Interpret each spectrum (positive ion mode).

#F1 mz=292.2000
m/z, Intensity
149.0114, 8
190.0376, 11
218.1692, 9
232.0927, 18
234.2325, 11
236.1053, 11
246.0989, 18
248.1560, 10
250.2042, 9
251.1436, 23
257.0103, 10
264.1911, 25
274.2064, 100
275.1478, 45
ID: Unknown. RT 587 s.

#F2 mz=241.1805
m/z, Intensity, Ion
93.0701, 18, C7H9+
95.0858, 21, C7H11+
107.0858, 46, C8H11+
109.1014, 21, C8H13+
111.0443, 15, C6H7O2+
111.0807, 25, C7H11O+
121.1014, 33, C9H13+
125.0962, 16, C8H13O+
139.0756, 30, C8H11O2+
151.1484, 22, C11H19+
153.0913, 32, C9H13O2+
163.1484, 20, C12H19+
223.1693, 19, C14H23O2+
241.1796, 100, C14H25O3+ precursor
ID: The ion is C14H25O3+. RT 579 s.

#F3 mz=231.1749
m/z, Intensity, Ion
109.0288, 6, 
109.1015, 8, C8H13+
133.0650, 3, C9H9O+
135.0807, 14, C9H11O+
147.0808, 6, C10H11O+
149.0601, 4, 
149.0965, 7, C10H13O+
161.0965, 9, C11H13O+
175.0762, 2, 
175.1121, 27, C12H15O+
189.1278, 9, C13H17O+
203.1073, 4, 
203.1434, 13, C14H19O+
231.1747, 100, C16H23O+ precursor
ID: The ion is C16H23O+. RT 602 s.

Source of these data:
Organism or sample type: Homo sapiens
Instrument: LTQ Orbitrap Velos
Study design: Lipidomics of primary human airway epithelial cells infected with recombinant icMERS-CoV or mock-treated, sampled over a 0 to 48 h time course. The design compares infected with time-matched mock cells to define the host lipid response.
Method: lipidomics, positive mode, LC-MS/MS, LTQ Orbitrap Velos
Treatment: mock infection
Material: primary human airway epithelial cells
Time: 0 h
Extract: MPLEx chloroform/methanol, lipid phase
Title: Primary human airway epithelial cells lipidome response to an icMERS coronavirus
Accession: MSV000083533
